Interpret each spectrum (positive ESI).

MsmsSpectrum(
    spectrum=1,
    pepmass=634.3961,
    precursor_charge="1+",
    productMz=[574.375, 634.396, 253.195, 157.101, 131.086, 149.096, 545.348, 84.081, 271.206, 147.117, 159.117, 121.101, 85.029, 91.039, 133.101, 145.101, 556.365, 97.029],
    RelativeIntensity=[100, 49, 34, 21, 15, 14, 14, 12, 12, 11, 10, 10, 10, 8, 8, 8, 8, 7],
    label=["C33H52NO7+ (C2H4O2 lost)", "C35H56NO9+ (precursor)", "C19H25+", "C12H13+", "C10H11+", "C10H13O+", "C32H49O7+ (C3H7NO2 lost)", "C5H10N+", "C19H27O+", "C11H15+", "C12H15+", "C9H13+", "C4H5O2+", "C3H7O3+", "C10H13+", "C11H13+", "C33H50NO6+ (C2H6O3 lost)", "C5H5O2+"]
)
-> Ion formula C35H56NO9+; adduct and structure open. Estimated probability 0.99. It comes off at 511 s.

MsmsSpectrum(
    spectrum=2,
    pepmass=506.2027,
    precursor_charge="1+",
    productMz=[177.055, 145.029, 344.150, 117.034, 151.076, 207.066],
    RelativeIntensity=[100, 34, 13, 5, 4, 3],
    label=["C10H9O3+", "C9H5O2+", "C19H22NO5+", "C8H5O+", "", ""]
)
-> Likely formula C25H31NO10 ([M+H]+, ion C25H32NO10+). Estimated probability 0.97. It comes off at 518 s.
Candidates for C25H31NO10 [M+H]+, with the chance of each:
- Cimicifugamide, COc1cc(CCNC(=O)C=Cc2ccc(OC3OC(CO)C(O)C(O)C3O)c(OC)c2)ccc1O (0.28)
- COc1cc(C=CC(=O)NCCc2ccc(OC3OC(CO)C(O)C(O)C3O)c(OC)c2)ccc1O (in silico) (0.13)
- not listed (0.59)

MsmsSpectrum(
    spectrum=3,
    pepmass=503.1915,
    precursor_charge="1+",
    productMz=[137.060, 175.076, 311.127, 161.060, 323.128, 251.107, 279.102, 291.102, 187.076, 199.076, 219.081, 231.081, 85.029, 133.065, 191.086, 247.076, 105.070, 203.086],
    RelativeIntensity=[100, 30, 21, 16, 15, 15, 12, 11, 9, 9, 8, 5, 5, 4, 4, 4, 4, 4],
    label=["C8H9O2+", "C11H11O2+", "C19H19O4+", "C10H9O2+", "C20H19O4+", "C17H15O2+", "C18H15O3+", "C19H15O3+", "C12H11O2+", "C13H11O2+", "C16H11O+", "C17H11O+", "C4H5O2+", "C9H9O+", "C15H11+", "C17H11O2+", "C8H9+", "C16H11+"]
)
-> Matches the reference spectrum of Dehydrodiconiferyl alcohol 4-O-beta-D-glucopyranoside. Formula C26H32O11, ion [M+H-H2O]+, structure COc1cc(C2Oc3c(OC)cc(C=CCO)cc3C2CO)ccc1OC1OC(CO)C(O)C(O)C1O. Isomers are not excluded. It comes off at 511 s.

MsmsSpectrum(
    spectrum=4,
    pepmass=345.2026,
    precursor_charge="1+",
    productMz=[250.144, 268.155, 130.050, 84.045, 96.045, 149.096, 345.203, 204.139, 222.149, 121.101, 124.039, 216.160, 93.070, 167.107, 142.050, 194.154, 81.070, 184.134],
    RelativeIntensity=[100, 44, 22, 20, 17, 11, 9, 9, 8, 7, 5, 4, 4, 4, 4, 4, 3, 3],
    label=["C14H20NO3+ (C2H9NO3 lost)", "C14H22NO4+ (C2H7NO2 lost)", "C5H8NO3+", "C4H6NO+", "C5H6NO+", "C10H13O+", "C16H29N2O6+ (precursor)", "C13H18NO+", "C13H20NO2+", "C9H13+", "C6H6NO2+", "", "", "", "", "", "", ""]
)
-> Likely formula C16H28N2O6 ([M+H]+, ion C16H29N2O6+). Likely class: Carboxylic acids and derivatives. Estimated probability 0.74. It comes off at 515 s.

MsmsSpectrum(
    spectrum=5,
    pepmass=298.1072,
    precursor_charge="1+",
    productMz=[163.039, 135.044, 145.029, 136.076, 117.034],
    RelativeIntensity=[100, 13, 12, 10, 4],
    label=["C9H7O3+", "C8H7O2+", "C9H5O2+", "C8H10NO+", "C8H5O+"]
)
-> Ion formula C17H16NO4+; adduct and structure open. Estimated probability 0.91. It comes off at 510 s.

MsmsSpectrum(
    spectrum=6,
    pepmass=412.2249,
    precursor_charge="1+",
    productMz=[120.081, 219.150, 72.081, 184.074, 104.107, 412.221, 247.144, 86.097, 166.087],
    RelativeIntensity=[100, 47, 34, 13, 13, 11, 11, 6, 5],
    label=["C8H10N+", "C13H19N2O+", "C4H10N+", "C9H12O4+•", "C5H14NO+", "C23H30N3O4+ (precursor)", "C14H19N2O2+", "C5H12N+", "C9H12NO2+"]
)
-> Likely formula C23H29N3O4 ([M+H]+, ion C23H30N3O4+). Estimated probability 0.97. It comes off at 507 s.
Candidates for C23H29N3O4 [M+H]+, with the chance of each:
- Val-Phe-Phe, CC(C)C(N)C(=O)NC(Cc1ccccc1)C(=O)NC(Cc1ccccc1)C(=O)O (0.30)
- Phe-Val-Phe, CC(C)C(NC(=O)C(N)Cc1ccccc1)C(=O)NC(Cc1ccccc1)C(=O)O (0.04)
- not listed (0.66)

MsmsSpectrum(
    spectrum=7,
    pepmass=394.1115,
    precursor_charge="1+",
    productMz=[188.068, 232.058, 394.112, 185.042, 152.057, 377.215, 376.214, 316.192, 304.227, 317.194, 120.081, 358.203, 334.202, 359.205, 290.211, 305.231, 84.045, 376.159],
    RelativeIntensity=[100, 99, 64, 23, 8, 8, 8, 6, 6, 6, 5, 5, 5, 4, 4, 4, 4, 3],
    label=["C9H11NNaO2+", "C10H11NNaO4+", "C16H21NNaO9+ (precursor)", "C6H10NaO5+", "", "", "", "", "", "", "C8H10N+", "", "", "", "", "", "", ""]
)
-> Likely formula C16H21NO9 ([M+Na]+, ion C16H21NNaO9+). Estimated probability 0.94. It comes off at 528 s.
Candidates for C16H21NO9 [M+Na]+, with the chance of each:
- O=C(NC(Cc1ccccc1)C(=O)O)OC1OC(CO)C(O)C(O)C1O (0.45)
- not listed (0.55)

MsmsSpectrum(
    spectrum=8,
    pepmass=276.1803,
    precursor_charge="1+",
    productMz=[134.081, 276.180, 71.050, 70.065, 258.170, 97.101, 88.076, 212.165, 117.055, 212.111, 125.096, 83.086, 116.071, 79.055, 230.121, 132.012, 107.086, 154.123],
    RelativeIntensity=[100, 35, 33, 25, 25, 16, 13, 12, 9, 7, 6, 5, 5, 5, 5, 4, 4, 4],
    label=["C5H12NO3+", "C13H26NO5+ (precursor)", "C4H7O+", "C4H8N+", "C13H24NO4+ (H2O lost)", "C7H13+", "C4H10NO+", "C12H22NO2+ (CH2O2 + H2O lost)", "C5H9O3+", "", "C8H13O+", "C6H11+", "C5H10NO2+", "C6H7+", "", "", "C8H11+", "C9H16NO+"]
)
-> Likely formula C13H25NO5 ([M+H]+, ion C13H26NO5+). Estimated probability 0.78. It comes off at 512 s.

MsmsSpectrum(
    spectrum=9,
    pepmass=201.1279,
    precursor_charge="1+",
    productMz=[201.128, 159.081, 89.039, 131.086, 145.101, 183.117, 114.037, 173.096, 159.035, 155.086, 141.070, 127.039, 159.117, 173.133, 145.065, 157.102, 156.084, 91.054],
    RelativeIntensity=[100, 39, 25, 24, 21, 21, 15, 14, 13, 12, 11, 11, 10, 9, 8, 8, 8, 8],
    label=["C14H17O+ (precursor)", "C11H11O+ (C3H6 lost)", "C7H5+", "C10H11+ (C4H6O lost)", "C11H13+ (C3H4O lost)", "C14H15+ (H2O lost)", "", "C12H13O+ (C2H4 lost)", "", "C12H11+ (C2H6O lost)", "C11H9+ (C3H8O lost)", "", "C12H15+ (C2H2O lost)", "C13H17+ (CO lost)", "C10H9O+ (C4H8 lost)", "C12H13+ (C2H4O lost)", "", "C7H7+"]
)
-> Precursor ion composition C14H17O+; no structure assigned. It comes off at 504 s.

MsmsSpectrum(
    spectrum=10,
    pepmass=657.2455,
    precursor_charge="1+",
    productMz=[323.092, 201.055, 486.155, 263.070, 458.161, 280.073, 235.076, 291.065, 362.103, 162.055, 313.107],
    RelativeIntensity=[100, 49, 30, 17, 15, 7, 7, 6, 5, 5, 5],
    label=["C19H15O5+", "C12H9O3+", "C28H24NO7+", "C17H11O3+", "C27H24NO6+", "", "C16H11O2+", "C18H11O4+", "C21H16NO5+", "C9H8NO2+", "C18H17O5+"]
)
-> Likely formula C36H36N2O10 ([M+H]+, ion C36H37N2O10+). Estimated probability 0.99. It comes off at 524 s.
Candidates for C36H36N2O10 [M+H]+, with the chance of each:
- COc1cc(C2c3cc(O)c(OC)cc3C=C(C(=O)NCC(O)c3ccc(O)cc3)C2C(=O)NCC(O)c2ccc(O)cc2)ccc1O (in silico) (0.09)
- COc1cc(C2Oc3c(OC)cc(C=CC(=O)NCC(O)c4ccc(O)cc4)cc3C2C(=O)NCC(O)c2ccc(O)cc2)ccc1O (in silico) (0.04)
- not listed (0.87)

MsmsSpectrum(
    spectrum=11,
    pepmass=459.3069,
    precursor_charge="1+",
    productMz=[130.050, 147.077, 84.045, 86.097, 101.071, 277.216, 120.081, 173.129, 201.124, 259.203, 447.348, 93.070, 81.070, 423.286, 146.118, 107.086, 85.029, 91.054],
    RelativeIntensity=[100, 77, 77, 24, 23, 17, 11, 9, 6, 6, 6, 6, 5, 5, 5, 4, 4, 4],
    label=["C5H8NO3+", "C5H11N2O3+", "C4H6NO+", "C5H12N+", "C4H9N2O+", "C18H29O2+", "C8H10N+", "C8H17N2O2+", "C9H17N2O3+", "C13H27N2O3+", "", "C7H9+", "C6H9+", "C23H39N2O5+ (2 H2O lost)", "C7H16NO2+", "C8H11+", "", ""]
)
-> Likely formula C23H42N2O7 ([M+H]+, ion C23H43N2O7+). Estimated probability 0.96. It comes off at 520 s.

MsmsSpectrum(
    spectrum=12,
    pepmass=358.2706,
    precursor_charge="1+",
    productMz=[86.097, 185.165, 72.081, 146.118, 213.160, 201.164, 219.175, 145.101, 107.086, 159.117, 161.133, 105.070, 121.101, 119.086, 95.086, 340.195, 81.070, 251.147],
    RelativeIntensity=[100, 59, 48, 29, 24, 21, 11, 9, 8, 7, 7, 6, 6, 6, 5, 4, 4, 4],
    label=["C5H12N+", "C10H21N2O+", "C4H10N+", "C7H16NO2+", "C11H21N2O2+", "C15H21+", "C15H23O+", "C11H13+", "C8H11+", "C12H15+", "C12H17+", "C8H9+", "C9H13+", "C9H11+", "C7H11+", "", "C6H9+", ""]
)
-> Likely formula C18H35N3O4 ([M+H]+, ion C18H36N3O4+). Estimated probability 0.95. It comes off at 513 s.

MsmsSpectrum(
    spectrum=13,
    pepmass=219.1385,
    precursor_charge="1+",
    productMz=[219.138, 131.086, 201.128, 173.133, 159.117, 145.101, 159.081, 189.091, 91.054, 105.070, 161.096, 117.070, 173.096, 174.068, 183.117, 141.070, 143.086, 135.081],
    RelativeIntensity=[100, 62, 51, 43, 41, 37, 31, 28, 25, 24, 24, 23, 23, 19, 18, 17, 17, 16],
    label=["C14H19O2+ (precursor)", "C10H11+ (C4H8O2 lost)", "C14H17O+ (H2O lost)", "C13H17+ (CH2O2 lost)", "C12H15+ (C2H4O2 lost)", "C11H13+ (C3H6O2 lost)", "C11H11O+ (C3H8O lost)", "C12H13O2+ (C2H6 lost)", "C7H7+", "C8H9+", "C11H13O+ (C3H6O lost)", "C9H9+", "C12H13O+ (C2H6O lost)", "", "C14H15+ (2 H2O lost)", "C11H9+ (C3H10O2 lost)", "C11H11+ (C3H8O2 lost)", "C9H11O+ (C5H8O lost)"]
)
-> The ion is best explained as C14H19O2+. It comes off at 504 s.

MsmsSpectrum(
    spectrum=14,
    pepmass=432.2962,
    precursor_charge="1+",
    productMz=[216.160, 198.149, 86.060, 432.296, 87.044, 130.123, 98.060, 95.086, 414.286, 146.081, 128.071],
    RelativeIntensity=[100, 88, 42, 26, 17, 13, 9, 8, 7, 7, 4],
    label=["C11H22NO3+", "C11H20NO2+", "C4H8NO+", "C22H42NO7+ (precursor)", "C4H7O2+", "C7H16NO+", "C5H8NO+", "C7H11+", "C22H40NO6+ (H2O lost)", "C6H12NO3+", "C6H10NO2+"]
)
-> Tentative composition C22H42NO7+. Estimated probability 0.90. It comes off at 519 s.

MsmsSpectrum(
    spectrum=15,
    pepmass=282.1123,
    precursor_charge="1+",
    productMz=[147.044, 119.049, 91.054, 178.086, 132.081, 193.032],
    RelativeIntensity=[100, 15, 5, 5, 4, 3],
    label=["C9H7O2+", "C8H7O+", "C7H7+", "C10H12NO2+", "C9H10N+", ""]
)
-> Ion formula C17H16NO3+; adduct and structure open. Estimated probability 0.97. It comes off at 502 s.

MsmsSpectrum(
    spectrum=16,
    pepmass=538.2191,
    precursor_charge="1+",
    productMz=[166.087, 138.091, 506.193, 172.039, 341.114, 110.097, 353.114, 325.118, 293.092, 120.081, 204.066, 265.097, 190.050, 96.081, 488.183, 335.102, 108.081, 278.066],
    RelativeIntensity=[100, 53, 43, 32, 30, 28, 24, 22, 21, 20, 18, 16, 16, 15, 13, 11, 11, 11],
    label=["C9H12NO2+", "C8H12NO+", "C27H28N3O7+ (CH4O lost)", "C10H6NO2+", "C18H17N2O5+", "C7H12N+", "C19H17N2O5+", "C18H17N2O4+", "C17H13N2O3+", "C8H10N+", "C11H10NO3+", "C16H13N2O2+", "C10H8NO3+", "C6H10N+", "C27H26N3O6+ (CH6O2 lost)", "C19H15N2O4+", "C7H10N+", "C13H12NO6+"]
)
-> Likely formula C28H31N3O8 ([M+H]+, ion C28H32N3O8+). Estimated probability 0.94. It comes off at 525 s.

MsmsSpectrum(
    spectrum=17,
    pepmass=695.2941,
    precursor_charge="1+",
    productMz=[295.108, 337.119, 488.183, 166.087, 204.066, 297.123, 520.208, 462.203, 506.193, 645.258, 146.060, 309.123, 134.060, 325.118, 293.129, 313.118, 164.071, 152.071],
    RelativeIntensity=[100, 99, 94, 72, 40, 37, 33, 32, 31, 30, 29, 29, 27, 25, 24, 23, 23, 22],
    label=["C17H15N2O3+", "C19H17N2O4+", "C27H26N3O6+", "C9H12NO2+", "C11H10NO3+", "C17H17N2O3+", "C28H30N3O7+", "C26H28N3O5+", "C27H28N3O7+", "C34H37N4O9+ (CH6O2 lost)", "C9H8NO+", "C18H17N2O3+", "C8H8NO+", "C18H17N2O4+", "C18H17N2O2+", "C17H17N2O4+", "C9H10NO2+", "C8H10NO2+"]
)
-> Likely formula C35H42N4O11 ([M+H]+, ion C35H43N4O11+). Likely class: Tetrapyrroles and derivatives. Estimated probability 0.92. It comes off at 523 s.

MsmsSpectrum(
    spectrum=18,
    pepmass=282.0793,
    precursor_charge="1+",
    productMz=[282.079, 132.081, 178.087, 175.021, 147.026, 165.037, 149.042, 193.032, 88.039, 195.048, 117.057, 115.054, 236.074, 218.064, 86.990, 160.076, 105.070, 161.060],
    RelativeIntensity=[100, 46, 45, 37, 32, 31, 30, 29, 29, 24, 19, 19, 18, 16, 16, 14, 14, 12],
    label=["C13H16NO4S+ (precursor)", "C9H10N+", "C10H12NO2+", "C10H7OS+", "C9H7S+", "C9H9OS+", "C9H9S+", "C10H9O2S+ (C3H7NO2 lost)", "C3H6NO2+", "C10H11O2S+ (C3H5NO2 lost)", "C8H7N+•", "C9H7+", "C12H14NO2S+ (CH2O2 lost)", "C12H12NOS+ (CH2O2 + H2O lost)", "C3H3OS+", "C10H10NO+", "C8H9+", "C10H9O2+"]
)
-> Tentative composition C13H16NO4S+. Estimated probability 0.78. It comes off at 511 s.

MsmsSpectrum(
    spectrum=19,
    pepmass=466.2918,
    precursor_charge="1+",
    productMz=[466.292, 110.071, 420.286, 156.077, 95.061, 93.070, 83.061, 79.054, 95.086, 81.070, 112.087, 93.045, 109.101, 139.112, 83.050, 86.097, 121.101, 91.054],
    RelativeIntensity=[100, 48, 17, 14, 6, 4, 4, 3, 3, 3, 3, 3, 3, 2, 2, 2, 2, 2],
    label=["C24H40N3O6+ (precursor)", "C5H8N3+", "C23H38N3O4+ (CH2O2 lost)", "C6H10N3O2+", "C5H7N2+", "C7H9+", "C4H7N2+", "C6H7+", "C7H11+", "C6H9+", "C5H10N3+", "C5H5N2+", "C8H13+", "C9H15O+", "C5H7O+", "C5H12N+", "", ""]
)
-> Tentative composition C24H40N3O6+. Estimated probability 0.64. It comes off at 518 s.

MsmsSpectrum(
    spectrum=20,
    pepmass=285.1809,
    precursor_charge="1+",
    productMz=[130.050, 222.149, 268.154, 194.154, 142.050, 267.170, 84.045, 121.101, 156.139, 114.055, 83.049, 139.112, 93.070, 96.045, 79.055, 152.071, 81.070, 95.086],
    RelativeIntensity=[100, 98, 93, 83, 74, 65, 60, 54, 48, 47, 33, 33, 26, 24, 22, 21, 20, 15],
    label=["C5H8NO3+", "C13H20NO2+ (CH5NO2 lost)", "C14H22NO4+ (NH3 lost)", "C12H20NO+ (C2H5NO3 lost)", "C6H8NO3+", "C14H23N2O3+ (H2O lost)", "C4H6NO+", "C9H13+", "C9H18NO+", "C5H8NO2+", "C5H7O+", "C9H15O+", "C7H9+", "C5H6NO+", "C6H7+", "C8H10NO2+", "C6H9+", "C7H11+"]
)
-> Likely formula C14H24N2O4 ([M+H]+, ion C14H25N2O4+). Estimated probability 0.94. It comes off at 524 s.
Candidates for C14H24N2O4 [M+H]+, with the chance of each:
- CCCCCC=CC(=O)CNC(CCC(N)=O)C(=O)O (in silico) (0.12)
- not listed (0.88)

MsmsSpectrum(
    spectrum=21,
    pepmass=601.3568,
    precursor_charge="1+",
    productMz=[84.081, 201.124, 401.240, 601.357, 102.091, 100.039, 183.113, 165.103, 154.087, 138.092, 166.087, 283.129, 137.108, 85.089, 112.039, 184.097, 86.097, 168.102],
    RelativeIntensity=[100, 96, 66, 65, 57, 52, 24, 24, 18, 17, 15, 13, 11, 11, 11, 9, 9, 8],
    label=["C5H10N+", "C9H17N2O3+", "C18H33N4O6+", "C27H49N6O9+ (precursor)", "C5H12NO+", "C4H6NO2+", "C9H15N2O2+", "C9H13N2O+", "C8H12NO2+", "C8H12NO+", "C9H12NO2+", "C13H19N2O5+", "C8H13N2+", "", "C5H6NO2+", "C9H14NO3+", "C5H12N+", "C9H14NO2+"]
)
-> Neutral formula C27H48N6O9 ([M+H]+); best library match deferrioxamine E, SMILES O=C1CCC(=O)N(O)CCCCCNC(=O)CCC(=O)N(O)CCCCCNC(=O)CCC(=O)N(O)CCCCCN1. It comes off at 509 s.

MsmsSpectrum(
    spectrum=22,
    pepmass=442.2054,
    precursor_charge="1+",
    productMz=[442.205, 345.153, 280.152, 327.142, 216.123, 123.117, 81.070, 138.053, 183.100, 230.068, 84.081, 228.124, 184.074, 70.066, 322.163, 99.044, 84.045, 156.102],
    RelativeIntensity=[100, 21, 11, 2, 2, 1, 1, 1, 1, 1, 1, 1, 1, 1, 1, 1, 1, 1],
    label=["C19H33NNaO9+ (precursor)", "C14H26NaO8+ (C5H7NO lost)", "C13H23NNaO4+", "C14H24NaO7+", "C10H18NO4+", "C9H15+", "C6H9+", "C5H9NNaO2+", "C8H16NaO3+", "", "C5H10N+", "C11H18NO4+", "", "C4H8N+", "", "", "", ""]
)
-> Likely formula C19H33NO9 ([M+Na]+, ion C19H33NNaO9+). Estimated probability 0.96. It comes off at 514 s.

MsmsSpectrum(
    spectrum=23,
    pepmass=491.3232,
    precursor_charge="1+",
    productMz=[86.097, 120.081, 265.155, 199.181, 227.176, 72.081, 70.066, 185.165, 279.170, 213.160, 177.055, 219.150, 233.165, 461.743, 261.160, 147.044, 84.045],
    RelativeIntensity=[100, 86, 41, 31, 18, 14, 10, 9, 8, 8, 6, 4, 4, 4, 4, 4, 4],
    label=["C5H12N+", "C8H10N+", "C14H21N2O3+", "C11H23N2O+", "C12H23N2O2+", "C4H10N+", "C4H8N+", "C10H21N2O+", "C15H23N2O3+", "C11H21N2O2+", "C10H9O3+", "C13H19N2O+", "C14H21N2O+", "", "C15H21N2O2+", "", ""]
)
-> Likely formula C26H42N4O5 ([M+H]+, ion C26H43N4O5+). Likely class: Polypeptides. Estimated probability 0.95. It comes off at 515 s.
Candidates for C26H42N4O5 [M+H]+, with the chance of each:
- CC(C)CC(N)C(=O)NC(CC(C)C)C(=O)NC(C(=O)NC(Cc1ccccc1)C(=O)O)C(C)C (0.12)
- CCC(C)C(NC(=O)C(N)CC(C)C)C(=O)NC(C(=O)NC(Cc1ccccc1)C(=O)O)C(C)C (in silico) (0.03)
- not listed (0.85)

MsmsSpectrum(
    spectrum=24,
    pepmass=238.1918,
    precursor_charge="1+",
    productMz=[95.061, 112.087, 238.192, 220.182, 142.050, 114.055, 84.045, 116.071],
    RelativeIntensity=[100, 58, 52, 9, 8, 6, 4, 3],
    label=["C5H7N2+", "C5H10N3+", "C13H24N3O+ (precursor)", "C13H22N3+ (H2O lost)", "", "", "", ""]
)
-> Likely formula C13H23N3O ([M+H]+, ion C13H24N3O+). Likely class: Fatty Acyls. Estimated probability 0.97. It comes off at 508 s.

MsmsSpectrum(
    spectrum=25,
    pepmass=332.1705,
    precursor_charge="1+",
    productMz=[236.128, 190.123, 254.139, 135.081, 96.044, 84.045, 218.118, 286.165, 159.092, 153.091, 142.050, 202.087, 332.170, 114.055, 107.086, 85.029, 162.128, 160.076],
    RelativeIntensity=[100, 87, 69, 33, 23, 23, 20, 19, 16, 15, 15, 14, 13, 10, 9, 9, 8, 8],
    label=["C13H18NO3+ (C2H8O4 lost)", "C12H16NO+", "C13H20NO4+ (C2H6O3 lost)", "C9H11O+", "C5H6NO+", "C4H6NO+", "C13H16NO2+", "C14H24NO5+ (CH2O2 lost)", "", "C9H13O2+", "C6H8NO3+", "C12H12NO2+", "C15H26NO7+ (precursor)", "C5H8NO2+", "C8H11+", "C4H5O2+", "C11H16N+", "C10H10NO+"]
)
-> Likely formula C15H25NO7 ([M+H]+, ion C15H26NO7+). Estimated probability 0.97. It comes off at 514 s.

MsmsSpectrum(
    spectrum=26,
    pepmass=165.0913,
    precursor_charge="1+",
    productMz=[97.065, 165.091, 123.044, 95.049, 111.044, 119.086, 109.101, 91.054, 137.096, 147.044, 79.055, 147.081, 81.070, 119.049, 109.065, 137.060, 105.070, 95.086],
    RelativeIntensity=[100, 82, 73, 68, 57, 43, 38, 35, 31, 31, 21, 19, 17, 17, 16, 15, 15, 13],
    label=["C6H9O+ (C4H4O lost)", "C10H13O2+ (precursor)", "C7H7O2+ (C3H6 lost)", "C6H7O+ (C4H6O lost)", "C6H7O2+ (C4H6 lost)", "C9H11+ (CH2O2 lost)", "C8H13+ (C2O2 lost)", "C7H7+ (C3H6O2 lost)", "C9H13O+ (CO lost)", "", "C6H7+ (C4H6O2 lost)", "C10H11O+ (H2O lost)", "C6H9+ (C4H4O2 lost)", "C8H7O+ (C2H6O lost)", "C7H9O+ (C3H4O lost)", "C8H9O2+ (C2H4 lost)", "C8H9+ (C2H4O2 lost)", "C7H11+ (C3H2O2 lost)"]
)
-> Ion formula C10H13O2+; adduct and structure open. Estimated probability 1.00. It comes off at 504 s.

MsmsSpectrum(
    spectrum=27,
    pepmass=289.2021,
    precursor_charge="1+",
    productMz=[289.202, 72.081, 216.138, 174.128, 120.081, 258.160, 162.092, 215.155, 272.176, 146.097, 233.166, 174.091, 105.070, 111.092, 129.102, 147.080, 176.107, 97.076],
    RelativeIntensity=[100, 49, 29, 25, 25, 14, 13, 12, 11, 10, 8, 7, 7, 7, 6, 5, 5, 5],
    label=["C16H25N4O+ (precursor)", "C4H10N+", "C14H18NO+ (C2H7N3 lost)", "C12H16N+", "C8H10N+", "C15H20N3O+ (CH5N lost)", "C10H12NO+", "C14H19N2+ (C2H6N2O lost)", "C16H22N3O+ (NH3 lost)", "C10H12N+", "C14H21N2O+ (C2H4N2 lost)", "C11H12NO+", "C8H9+", "C6H11N2+", "C6H13N2O+", "C10H11O+", "C11H14NO+", "C5H9N2+"]
)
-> Best formula C16H24N4O as [M+H]+; not identified further. It comes off at 515 s.

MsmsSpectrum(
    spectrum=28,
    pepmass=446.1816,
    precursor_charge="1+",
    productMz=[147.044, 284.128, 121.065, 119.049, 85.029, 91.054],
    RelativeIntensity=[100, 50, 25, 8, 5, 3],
    label=["C9H7O2+", "C17H18NO3+", "C8H9O+", "C8H7O+", "C4H5O2+", ""]
)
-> Ion formula C23H28NO8+; adduct and structure open. Estimated probability 1.00. It comes off at 514 s.

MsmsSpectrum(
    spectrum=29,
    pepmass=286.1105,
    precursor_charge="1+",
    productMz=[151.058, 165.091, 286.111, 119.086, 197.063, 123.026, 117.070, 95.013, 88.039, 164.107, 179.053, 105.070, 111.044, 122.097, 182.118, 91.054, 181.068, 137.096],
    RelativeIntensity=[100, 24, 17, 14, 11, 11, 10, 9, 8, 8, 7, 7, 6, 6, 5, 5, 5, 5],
    label=["C9H11S+", "C10H13O2+", "C13H20NO4S+ (precursor)", "C9H11+", "C10H13O2S+ (C3H7NO2 lost)", "C7H7S+", "C9H9+", "C5H3O2+", "C3H6NO2+", "C10H14NO+", "C10H11OS+", "C8H9+", "C6H7O2+", "C8H12N+", "C10H16NO2+", "C7H7+", "C10H13OS+", "C9H13O+"]
)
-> Tentative composition C13H20NO4S+. Estimated probability 0.80. It comes off at 522 s.

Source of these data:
Source: Solanum lycopersicum
Mass spectrometer: Q Exactive
Extract: methanol-water (1:1)
Method: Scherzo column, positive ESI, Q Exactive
Material: Skin
Title: Tomato Endophyte Positive Mode
Keywords: Tomato, Endophyte
